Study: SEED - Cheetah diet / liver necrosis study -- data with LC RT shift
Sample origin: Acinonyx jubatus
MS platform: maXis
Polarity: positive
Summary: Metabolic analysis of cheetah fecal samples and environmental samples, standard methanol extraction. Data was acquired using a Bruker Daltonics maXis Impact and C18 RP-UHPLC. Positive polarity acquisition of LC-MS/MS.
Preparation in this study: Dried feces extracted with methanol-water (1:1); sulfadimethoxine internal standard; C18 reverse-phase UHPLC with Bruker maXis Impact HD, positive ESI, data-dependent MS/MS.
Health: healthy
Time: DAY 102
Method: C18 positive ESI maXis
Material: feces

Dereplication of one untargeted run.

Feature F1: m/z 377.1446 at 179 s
99.0443=14 C5H7O2+, 172.0866=182 C10H10N3+, 173.0899=20, 190.0963=15, 198.0660=71 C11H8N3O+, 200.0818=69 C11H10N3O+, 214.0974=13, 216.0767=85, 217.0799=13, 243.0874=999, 244.0912=130, 245.0956=19, 359.1337=44, 377.1445=278 precursor
-> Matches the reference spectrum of Riboflavin. Formula C17H20N4O6, ion [M+H]+, structure Cc1cc2nc3c(=O)[nH]c(=O)nc-3n(CC(O)C(O)C(O)CO)c2cc1C. Class: Organoheterocyclic compounds > Pteridines and derivatives.

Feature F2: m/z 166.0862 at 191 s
71.9538=113, 79.0540=153 C6H7+ (*c1ccccc1), 84.9592=154, 91.0548=83 C7H7+ benzyl/tropylium, 93.0714=101, 102.0460=49, 103.0543=487 C8H7+ (CH5NO2 lost), 120.0806=999 C8H10N+ phenylalanine immonium, 121.0845=110, 122.0875=51
-> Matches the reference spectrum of Phenylalanine. Formula C9H11NO2, ion [M+H]+, structure NC(Cc1ccccc1)C(=O)O. Class: Organic acids and derivatives / Carboxylic acids and derivatives.

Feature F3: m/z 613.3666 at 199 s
70.0639=19, 86.0969=86 C5H12N+, 110.0704=18 C5H8N3+, 112.0867=17 C5H10N3+, 143.1160=22, 156.1160=31, 157.1018=25 C12H13+, 158.0944=54, 171.1160=17 C13H15+, 173.0944=17, 175.1190=195 C6H15N4O2+, 182.0816=25 C9H12NO3+, 187.1426=57, 197.1289=30 C10H17N2O2+, 213.1047=19, 215.1370=36, 225.1265=19, 271.1746=75 C10H21N7O2+•, 272.1776=17, 280.1686=16, 288.2018=32, 298.1794=34 C19H24NO2+, 326.1702=78, 372.2238=37 C16H30N5O5+, 393.2534=46, 569.3399=45 C25H45N8O7+ (C2H4O lost), 571.3376=17, 613.3665=999 precursor
-> Likely formula C27H48N8O8 ([M+H]+, ion C27H49N8O8+). Confidence 0.90.

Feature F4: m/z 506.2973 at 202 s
72.0806=68 C4H10N+, 83.0606=48 C4H7N2+, 84.0441=132 C4H6NO+, 86.0967=335 C5H12N+, 101.0708=153 C4H9N2O+, 117.1024=85 C5H13N2O+, 120.0807=291 C8H10N+, 121.0837=27, 166.0867=428 C9H12NO2+, 167.0901=52, 185.1652=482 C10H21N2O+, 186.1662=68, 194.0789=36, 211.1094=46, 213.1599=160 C11H21N2O2+, 228.1351=181 C10H18N3O3+, 229.1363=31, 230.1290=58 C13H16N3O+, 231.1121=416 C13H15N2O2+, 232.0999=41, 232.1169=64, 276.1344=999 C14H18N3O3+, 277.1187=626 C14H17N2O4+, 278.1217=143, 294.1438=178, 295.1482=35, 341.2197=82, 376.1896=28
-> Likely formula C25H39N5O6 ([M+H]+, ion C25H40N5O6+). Confidence 0.98.
Possible structures for C25H39N5O6 [M+H]+ (probability): 20% CCC(C)C(N)C(=O)NC(C(=O)NC(CCC(N)=O)C(=O)NC(Cc1ccccc1)C(=O)O)C(C)C (in silico); 80% other

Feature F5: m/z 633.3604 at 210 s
70.0664=85, 136.0757=129 C8H10NO+, 169.1340=835 C9H17N2O+, 170.1367=107, 171.1497=46 C9H19N2O+, 193.0972=184 C10H13N2O2+, 197.1287=999 C10H17N2O2+, 198.1309=135, 199.1421=61, 217.1538=223, 221.0923=113 C11H13N2O3+, 296.1971=433 C15H26N3O3+, 297.1977=84, 316.2241=49 C15H30N3O4+, 318.1449=446 C16H20N3O4+, 319.1479=110, 320.1594=42, 353.2209=71, 389.2187=108 C20H29N4O4+, 413.2756=500 C20H37N4O5+, 414.2751=135 C24H36N3O3+, 415.2873=53 C15H39N6O7+, 417.2142=210 C21H29N4O5+, 418.2159=62, 488.2860=99 C25H38N5O5+, 489.2910=45, 516.2775=177, 517.2831=61
-> Likely formula C31H48N6O8 ([M+H]+, ion C31H49N6O8+). Class: Polypeptides. Confidence 0.91.
Possible structures for C31H48N6O8 [M+H]+ (probability): 22% CC(C)C(NC(=O)C(NC(=O)C(NC(=O)C1CCCN1C(=O)C(Cc1ccc(O)cc1)NC(=O)CN)C(C)C)C(C)C)C(=O)O (in silico); 78% other

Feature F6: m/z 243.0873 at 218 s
91.0546=19 C7H7+, 103.0537=43 C8H7+, 116.0498=16, 118.0649=64 C8H8N+, 130.0650=73 C9H8N+, 145.0757=228 C9H9N2+ (C3H2N2O2 lost), 146.0787=15, 157.0655=51, 170.0714=252 C10H8N3+ (C2H3NO2 lost), 171.0753=39, 172.0867=999 C10H10N3+ (C2HNO2 lost), 173.0889=90, 182.0716=19 C11H8N3+ (CH3NO2 lost), 190.0967=21, 197.0802=21, 198.0662=943 C11H8N3O+ (CH3NO lost), 199.0695=96, 199.0965=19, 200.0813=101 C11H10N3O+ (HNCO lost), 201.0839=13, 216.0766=414 C11H10N3O2+ (HCN lost), 217.0797=50, 225.0750=13, 243.0874=458 precursor
-> Level 2: lumichrome | C12H10N4O2 | [M+H]+ | c1c(C)c(C)cc2nc3[nH]c(=O)[nH]c(=O)c3nc12

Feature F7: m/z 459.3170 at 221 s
74.0598=132 C3H8NO+, 86.0967=999 C5H12N+, 87.0997=40, 120.0797=87, 129.1056=34, 132.1015=279 C6H14NO2+, 136.0759=47 C8H10NO+, 159.0896=37, 169.1297=43, 180.1023=41 C10H14NO2+, 187.1441=270 C9H19N2O2+, 188.1461=44, 197.1248=54 C5H17N4O4+, 199.1804=893 C11H23N2O+, 200.1834=121, 215.1393=154 C10H19N2O3+, 216.1427=42, 227.1752=221 C12H23N2O2+, 228.1765=60, 233.1491=605 C10H21N2O4+, 234.1522=72, 243.1305=38, 328.2227=140 C16H30N3O4+, 329.2312=41, 341.1199=40, 356.2158=39, 377.1367=30, 441.3090=34
-> Likely formula C22H42N4O6 ([M+H]+, ion C22H43N4O6+). Class: Polypeptides. Confidence 0.99.

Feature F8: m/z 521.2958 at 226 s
84.0453=34, 86.0966=712 C5H12N+, 87.1002=52, 102.0538=50, 120.0805=256 C8H10N+, 166.0864=552 C9H12NO2+, 167.0892=39, 180.1019=90 C10H14NO2+, 186.0908=34, 187.1436=75 C9H19N2O2+, 199.1801=809 C11H23N2O+, 200.1808=86, 215.1385=352 C10H19N2O3+, 216.1443=53, 227.1743=439, 228.1763=51, 231.1127=398 C13H15N2O2+, 232.1157=56, 243.1338=217 C11H19N2O4+, 244.1346=32, 259.1065=42, 271.0595=999 C15H11O5+, 272.0638=165, 277.1183=671 C14H17N2O4+, 278.1201=117, 295.1299=80 C14H19N2O5+, 356.2197=38, 408.2147=39
-> Likely formula C26H40N4O7 ([M+H]+, ion C26H41N4O7+). Confidence 0.96.
Possible structures for C26H40N4O7 [M+H]+ (probability): 11% CCC(C)C(N)C(=O)NC(C(=O)NC(CCC(=O)O)C(=O)NC(Cc1ccccc1)C(=O)O)C(C)CC (in silico); 4% CCC(C)C(N)C(=O)NC(CC(C)C)C(=O)NC(CCC(=O)O)C(=O)NC(Cc1ccccc1)C(=O)O (in silico); 4% CCC(C)C(NC(=O)C(N)CC(C)C)C(=O)NC(CCC(=O)O)C(=O)NC(Cc1ccccc1)C(=O)O (in silico); 81% other

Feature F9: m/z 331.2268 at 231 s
91.0548=249 C7H7+, 105.0705=446 C8H9+, 107.0858=332 C8H11+, 119.0841=163, 121.0989=194, 133.1008=286 C10H13+, 145.1020=275 C11H13+, 147.1159=206, 149.1334=246 C11H17+, 157.1005=355 C12H13+, 159.1170=437 C12H15+, 161.0969=594 C11H13O+, 169.1017=191 C13H13+, 173.0950=233, 175.1133=394, 177.1262=229, 185.1345=240, 187.1128=281 C13H15O+, 201.1244=165, 253.1950=999 C19H25+ (C2H6O3 lost), 254.2006=198, 265.1952=160 C20H25+ (CH6O3 lost), 271.2058=669 C19H27O+ (C2H4O2 lost), 272.2097=233, 283.2064=280 C20H27O+ (CH4O2 lost), 295.2049=178 C21H27O+ (2 H2O lost), 313.2171=252 C21H29O2+ (H2O lost), 331.2266=378 precursor
-> Ion formula C21H31O3+; adduct and structure open. Confidence 1.00.
Possible structures for C21H30O3 [M+H]+ (probability): 11% CC(=O)OC1CCC2(C)C(CCC3C4=CCC(=O)C4(C)CCC32)C1; 7% CC(=O)OC1CCC2(C)C(CCC3C4=CC(=O)CC4(C)CCC32)C1; 5% CC(=O)OC1CCC2(C)C(CCC3C4CCC(=O)C(C)=C4CC32)C1; 4% CC(=O)OC1CCC2(C)C3=CC(=O)C4(C)CCCC4C3CCC2C1; 73% other

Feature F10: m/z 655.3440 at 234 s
120.0812=782 C8H10N+, 121.0833=110, 165.1019=499 C9H13N2O+, 166.0879=82, 166.1025=85, 187.1441=445 C9H19N2O2+, 188.1479=63, 197.1292=62 C10H17N2O2+, 212.1027=121 C9H14N3O3+, 215.1388=353 C10H19N2O3+, 230.1144=68 C9H16N3O4+, 242.0816=62 C14H12NO3+, 248.1408=57, 259.1073=257 C14H15N2O3+, 276.1340=999 C14H18N3O3+, 277.1372=149, 279.1718=75, 333.1586=76, 359.1731=434, 360.1695=108 C20H20N6O+•, 377.1826=484 C18H25N4O5+, 378.1855=89, 380.2194=105, 427.2338=59, 444.2624=67, 472.2547=146 C24H34N5O5+, 473.2503=62 C23H33N6O5+, 490.2646=83 C24H36N5O6+
-> Likely formula C33H46N6O8 ([M+H]+, ion C33H47N6O8+). Class: Carboxylic acids and derivatives. Confidence 1.00.
Possible structures for C33H46N6O8 [M+H]+ (probability): 13% CCC(C)C(NC(=O)C(NC(=O)C(CCC(N)=O)NC(=O)C(N)Cc1ccccc1)C(C)O)C(=O)NC(Cc1ccccc1)C(=O)O (in silico); 8% CC(C)CC(NC(=O)C(NC(=O)C(CCC(N)=O)NC(=O)C(N)Cc1ccccc1)C(C)O)C(=O)NC(Cc1ccccc1)C(=O)O (in silico); 79% other

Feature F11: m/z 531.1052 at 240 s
255.0659=207 C15H11O4+, 256.0675=35, 274.0392=337, 275.0437=40, 277.0471=999 C15H10NaO4+, 278.0510=174, 279.0530=16, 282.0253=14, 283.0443=227 C12H11O8+, 284.0464=21, 292.0471=10, 293.0136=39, 295.0579=21, 311.0218=48, 329.0332=61, 330.0324=10
-> Ion formula C30H20NaO8+; adduct and structure open. Confidence 0.99.

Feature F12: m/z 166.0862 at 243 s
79.0552=54 C6H7+ (*c1ccccc1), 84.9601=117, 91.0536=84 C7H7+ benzyl/tropylium, 93.0707=65 C7H9+ (*Cc1ccccc1), 103.0542=877 C8H7+ (CH5NO2 lost), 104.0586=169, 120.0814=999 C8H10N+ phenylalanine immonium, 121.0847=112, 152.0622=73
-> [M+H]+ of Phenylalanine (C9H11NO2); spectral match. NC(Cc1ccccc1)C(=O)O

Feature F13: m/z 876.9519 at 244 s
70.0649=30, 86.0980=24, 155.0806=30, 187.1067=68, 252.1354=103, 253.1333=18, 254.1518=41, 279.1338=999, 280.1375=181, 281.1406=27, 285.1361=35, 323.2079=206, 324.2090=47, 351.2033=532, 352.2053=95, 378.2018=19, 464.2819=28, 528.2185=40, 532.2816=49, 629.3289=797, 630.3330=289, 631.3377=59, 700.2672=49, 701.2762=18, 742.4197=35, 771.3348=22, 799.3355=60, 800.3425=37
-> Unassigned.

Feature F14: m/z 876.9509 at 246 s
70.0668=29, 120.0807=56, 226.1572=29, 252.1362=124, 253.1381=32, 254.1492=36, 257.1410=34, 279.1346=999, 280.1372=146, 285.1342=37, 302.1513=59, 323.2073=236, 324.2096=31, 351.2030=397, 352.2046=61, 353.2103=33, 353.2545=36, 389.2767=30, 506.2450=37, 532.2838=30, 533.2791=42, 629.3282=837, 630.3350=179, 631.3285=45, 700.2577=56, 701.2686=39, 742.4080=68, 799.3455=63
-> Not annotated.

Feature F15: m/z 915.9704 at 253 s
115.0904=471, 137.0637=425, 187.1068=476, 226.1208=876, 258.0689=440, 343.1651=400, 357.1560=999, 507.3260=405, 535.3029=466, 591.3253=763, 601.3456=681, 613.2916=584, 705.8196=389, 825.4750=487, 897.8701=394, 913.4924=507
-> No confident match or formula.

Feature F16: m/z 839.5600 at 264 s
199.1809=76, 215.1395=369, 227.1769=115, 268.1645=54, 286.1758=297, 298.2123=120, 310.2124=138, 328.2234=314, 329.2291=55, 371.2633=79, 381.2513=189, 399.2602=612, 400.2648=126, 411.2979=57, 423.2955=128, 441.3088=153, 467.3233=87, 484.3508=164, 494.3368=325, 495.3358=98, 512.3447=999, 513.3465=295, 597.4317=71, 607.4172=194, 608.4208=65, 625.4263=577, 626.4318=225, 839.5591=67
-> No confident match or formula.

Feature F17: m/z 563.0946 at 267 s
153.0159=11, 215.0679=10, 243.0654=16, 271.0601=999 C15H11O5+, 272.0638=180, 273.0658=29, 293.0421=972 C15H10NaO5+, 294.0453=162, 295.0473=23, 309.0075=182, 310.0135=32, 311.0532=37, 327.0183=161, 328.0250=27, 345.0287=229, 346.0314=52, 347.0275=11, 363.0378=225, 364.0436=42
-> Ion formula C30H20NaO10+; adduct and structure open. Class: Isoflavonoids. Confidence 0.99.

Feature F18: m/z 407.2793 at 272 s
105.0700=253 C8H9+, 107.0856=191 C8H11+, 131.0848=267 C10H11+, 133.1011=221 C10H13+, 143.0845=297, 145.1016=431 C11H13+, 147.1173=368 C11H15+, 157.1016=343 C12H13+, 159.1170=432 C12H15+, 169.1021=202, 171.1177=316 C13H15+, 183.1176=191 C14H15+, 185.1322=221 C14H17+, 197.1321=637 C15H17+, 199.1477=339 C15H19+, 211.1493=308, 213.1634=730 C16H21+, 214.1653=196, 215.1430=188 C15H19O+, 243.1386=665, 307.2424=792 C23H31+, 308.2484=289, 325.2513=406, 335.2366=358 C24H31O+ (H8O4 lost), 336.2433=205, 353.2484=999 C24H33O2+ (3 H2O lost), 354.2538=450, 371.2568=279
-> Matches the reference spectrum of 3-alpha-7-beta-12-keto. Formula C24H38O5, ion [M+H]+, structure CC(CCC(=O)O)C1CCC2C3C(O)CC4CC(O)CCC4(C)C3CC(=O)C12C. Belongs to Lipids and lipid-like molecules / Steroids and steroid derivatives.

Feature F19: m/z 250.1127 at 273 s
134.0465=387 C5H4N5+, 135.0478=18, 140.0270=23, 149.9997=21, 152.0573=27, 159.1156=11, 165.0233=159 C6H5N4S+ (C5H11N lost), 166.0237=16, 167.0225=41, 182.0492=999 C6H8N5S+ (C5H8 lost), 183.0513=68, 184.0469=49, 194.0481=58, 250.1097=34 precursor
-> Likely formula C11H15N5S ([M+H]+, ion C11H16N5S+). Class: Imidazopyrimidines. Confidence 0.98.
Possible structures for C11H15N5S [M+H]+ (probability): 34% N-(3-methylbut-2-enyl)-2-methylsulfanyl-7H-purin-6-amine, CSc1nc(NCC=C(C)C)c2[nH]cnc2n1; 66% other

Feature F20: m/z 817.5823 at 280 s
159.1174=11, 213.1637=17, 241.1953=15, 245.1542=16, 247.1685=11, 319.2420=19, 337.2525=63 C24H33O+, 338.2566=14, 355.2635=999 C24H35O2+, 356.2670=266, 357.2695=36, 373.2739=396 C24H37O3+, 374.2772=109, 375.2801=14, 391.2849=40 C24H39O4+, 392.2884=13
-> Ion formula C48H81O10+; adduct and structure open. Class: Steroids and steroid derivatives. Confidence 1.00.
Possible structures for C24H40O5 [2M+H]+ (probability): 30% cholic acid, CC(CCC(=O)O)C1CCC2C3C(O)CC4CC(O)CCC4(C)C3CC(O)C12C; 70% other

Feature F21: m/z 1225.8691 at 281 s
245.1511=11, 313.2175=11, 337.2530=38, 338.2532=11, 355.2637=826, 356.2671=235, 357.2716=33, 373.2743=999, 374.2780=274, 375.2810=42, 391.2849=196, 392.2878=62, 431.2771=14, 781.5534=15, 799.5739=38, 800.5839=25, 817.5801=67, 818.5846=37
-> No confident match or formula.

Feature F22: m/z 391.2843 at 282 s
95.0861=98 C7H11+, 107.0867=185, 109.1012=90 C8H13+, 119.0861=231 C9H11+, 121.1015=129 C9H13+, 131.0850=89 C10H11+, 133.1026=195, 145.1013=258 C11H13+, 147.1176=200 C11H15+, 159.1163=236 C12H15+, 161.1330=137 C12H17+, 171.1179=125 C13H15+, 173.1308=152, 187.1482=107 C14H19+, 199.1485=221 C15H19+, 201.1659=87, 207.1384=93 C13H19O2+, 213.1643=226 C16H21+, 227.1795=114 C17H23+, 259.1686=100 C17H23O2+, 261.1837=85, 319.2403=87, 335.2394=87, 337.2499=156, 353.2468=144, 355.2638=999 C24H35O2+ (2 H2O lost), 356.2668=238, 371.2578=232
-> Ion formula C24H39O4+; adduct and structure open. Class: Steroids and steroid derivatives. Confidence 1.00.
